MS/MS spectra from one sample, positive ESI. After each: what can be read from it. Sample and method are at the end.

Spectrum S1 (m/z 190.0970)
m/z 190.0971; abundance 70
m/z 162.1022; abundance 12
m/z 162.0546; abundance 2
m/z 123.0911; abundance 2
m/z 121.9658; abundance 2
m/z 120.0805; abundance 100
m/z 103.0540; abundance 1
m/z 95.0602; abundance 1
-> Likely formula C10H11N3O ([M+H]+, ion C10H12N3O+). Retention time: 77 s.
Peak formulas, by exact mass: m/z 190.0971 C10H12N3O+ precursor | m/z 162.1022 C9H12N3+ loss of CO | m/z 120.0805 C8H10N+ loss of C2H2N2O
Ranked candidates for C10H11N3O [M+H]+: 0.13 2-amino-4-benzyl-1,4-dihydroimidazol-5-one, NC1=NC(Cc2ccccc2)C(=O)N1 | 0.87 other

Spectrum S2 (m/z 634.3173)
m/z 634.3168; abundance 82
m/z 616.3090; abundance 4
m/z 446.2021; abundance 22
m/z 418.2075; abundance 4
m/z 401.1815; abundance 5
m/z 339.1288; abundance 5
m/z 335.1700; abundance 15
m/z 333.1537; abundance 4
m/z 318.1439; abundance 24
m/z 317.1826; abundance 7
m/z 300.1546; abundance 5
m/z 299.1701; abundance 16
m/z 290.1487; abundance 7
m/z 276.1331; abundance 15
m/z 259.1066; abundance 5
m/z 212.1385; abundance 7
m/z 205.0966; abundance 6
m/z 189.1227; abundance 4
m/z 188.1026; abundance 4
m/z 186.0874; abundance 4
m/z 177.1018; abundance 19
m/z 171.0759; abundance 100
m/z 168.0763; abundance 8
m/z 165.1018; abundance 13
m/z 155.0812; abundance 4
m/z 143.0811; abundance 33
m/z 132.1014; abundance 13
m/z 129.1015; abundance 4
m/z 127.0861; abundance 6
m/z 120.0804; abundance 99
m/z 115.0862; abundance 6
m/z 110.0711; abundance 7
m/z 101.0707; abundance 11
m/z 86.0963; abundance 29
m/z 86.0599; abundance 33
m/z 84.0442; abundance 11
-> Likely formula C29H43N7O9 ([M+H]+, ion C29H44N7O9+). Likely class: Polypeptides. Retention time: 138 s.
Peak formulas, by exact mass: m/z 634.3168 C29H44N7O9+ precursor | m/z 616.3090 C29H42N7O8+ loss of H2O | m/z 446.2021 C21H28N5O6+ | m/z 401.1815 C20H25N4O5+ | m/z 339.1288 C14H19N4O6+ | m/z 290.1487 C15H20N3O3+ | m/z 276.1331 C14H18N3O3+ | m/z 259.1066 C14H15N2O3+ | m/z 212.1385 C10H18N3O2+ | m/z 205.0966 C11H13N2O2+ | m/z 189.1227 C8H17N2O3+ | m/z 188.1026 C7H14N3O3+ | m/z 186.0874 C7H12N3O3+ | m/z 177.1018 C10H13N2O+ | m/z 171.0759 C7H11N2O3+ | m/z 168.0763 C7H10N3O2+ | m/z 165.1018 C9H13N2O+ | m/z 155.0812 C7H11N2O2+ | m/z 143.0811 C6H11N2O2+ | m/z 132.1014 C6H14NO2+ | m/z 127.0861 C6H11N2O+ | m/z 120.0804 C8H10N+ | m/z 115.0862 C5H11N2O+ | m/z 110.0711 C5H8N3+ | m/z 101.0707 C4H9N2O+ | m/z 86.0963 C5H12N+ | m/z 86.0599 C4H8NO+ | m/z 84.0442 C4H6NO+

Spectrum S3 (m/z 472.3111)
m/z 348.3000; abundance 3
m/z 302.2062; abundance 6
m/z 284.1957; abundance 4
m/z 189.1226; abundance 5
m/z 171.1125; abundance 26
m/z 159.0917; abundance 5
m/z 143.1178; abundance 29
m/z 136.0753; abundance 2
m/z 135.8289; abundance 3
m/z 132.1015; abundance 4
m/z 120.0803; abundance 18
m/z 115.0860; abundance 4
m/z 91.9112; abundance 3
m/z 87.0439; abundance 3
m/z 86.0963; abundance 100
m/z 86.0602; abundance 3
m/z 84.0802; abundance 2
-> Likely formula C22H41N5O6 ([M+H]+, ion C22H42N5O6+). Retention time: 167 s.
Peak formulas, by exact mass: m/z 302.2062 C14H28N3O4+ | m/z 284.1957 C14H26N3O3+ | m/z 189.1226 C8H17N2O3+ | m/z 171.1125 C8H15N2O2+ | m/z 159.0917 C10H11N2+ | m/z 143.1178 C7H15N2O+ | m/z 132.1015 C6H14NO2+ | m/z 120.0803 C8H10N+ | m/z 86.0963 C5H12N+
Ranked candidates for C22H41N5O6 [M+H]+: 0.11 CC(C)CC(NC(=O)CNC(=O)C(CC(C)C)NC(=O)C(CC(C)C)NC(=O)CN)C(=O)O (in silico) | 0.89 other

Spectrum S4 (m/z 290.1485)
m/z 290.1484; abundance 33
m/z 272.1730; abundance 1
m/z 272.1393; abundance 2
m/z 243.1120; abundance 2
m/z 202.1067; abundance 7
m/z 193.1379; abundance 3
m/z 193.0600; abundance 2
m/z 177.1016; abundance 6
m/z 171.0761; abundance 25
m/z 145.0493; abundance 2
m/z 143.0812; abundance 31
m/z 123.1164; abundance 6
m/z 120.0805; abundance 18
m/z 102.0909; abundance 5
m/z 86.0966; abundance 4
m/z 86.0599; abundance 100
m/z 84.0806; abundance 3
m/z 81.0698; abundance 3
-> Likely formula C15H19N3O3 ([M+H]+, ion C15H20N3O3+). Likely class: Carboxylic acids and derivatives. Retention time: 122 s.
Peak formulas, by exact mass: m/z 290.1484 C15H20N3O3+ precursor | m/z 177.1016 C10H13N2O+ | m/z 171.0761 C7H11N2O3+ | m/z 143.0812 C6H11N2O2+ | m/z 123.1164 C9H15+ | m/z 120.0805 C8H10N+ | m/z 102.0909 C5H12NO+ | m/z 86.0599 C4H8NO+
Ranked candidates for C15H19N3O3 [M+H]+: 0.44 O=C(NCC(=O)N1CCc2ccccc21)C1CC(O)CN1 | 0.56 other

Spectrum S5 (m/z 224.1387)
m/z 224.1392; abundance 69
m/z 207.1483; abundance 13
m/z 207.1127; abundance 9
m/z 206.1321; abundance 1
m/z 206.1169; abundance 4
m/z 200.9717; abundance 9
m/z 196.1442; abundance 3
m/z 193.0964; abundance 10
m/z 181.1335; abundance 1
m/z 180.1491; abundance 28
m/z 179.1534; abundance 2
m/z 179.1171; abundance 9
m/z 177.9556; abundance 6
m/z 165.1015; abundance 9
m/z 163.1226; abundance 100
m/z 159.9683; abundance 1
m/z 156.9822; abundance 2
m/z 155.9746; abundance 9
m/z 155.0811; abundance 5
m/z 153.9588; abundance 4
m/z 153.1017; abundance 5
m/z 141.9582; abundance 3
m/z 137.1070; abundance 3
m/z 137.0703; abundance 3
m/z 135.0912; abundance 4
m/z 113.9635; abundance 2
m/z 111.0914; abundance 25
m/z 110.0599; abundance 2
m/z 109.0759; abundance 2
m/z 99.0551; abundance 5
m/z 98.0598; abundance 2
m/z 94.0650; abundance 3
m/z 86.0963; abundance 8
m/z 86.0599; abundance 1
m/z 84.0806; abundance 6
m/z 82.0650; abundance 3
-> Likely formula C11H17N3O2 ([M+H]+, ion C11H18N3O2+). Retention time: 112 s.
Peak formulas, by exact mass: m/z 224.1392 C11H18N3O2+ precursor | m/z 207.1127 C11H15N2O2+ loss of NH3 | m/z 193.0964 C10H13N2O2+ loss of CH5N | m/z 180.1491 C10H18N3+ loss of CO2 | m/z 179.1171 C10H15N2O+ loss of CH3NO | m/z 165.1015 C9H13N2O+ loss of C2H5NO | m/z 163.1226 C10H15N2+ loss of CH3NO2 | m/z 155.0811 C7H11N2O2+ loss of C4H7N | m/z 153.1017 C8H13N2O+ loss of C3H5NO | m/z 111.0914 C6H11N2+ | m/z 99.0551 C4H7N2O+ | m/z 86.0963 C5H12N+ | m/z 84.0806 C5H10N+

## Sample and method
Source: Homo sapiens
Mass spectrometer: Q Exactive
Run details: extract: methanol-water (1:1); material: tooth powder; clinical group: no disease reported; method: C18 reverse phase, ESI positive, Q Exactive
Study: phase2 1000 teeth
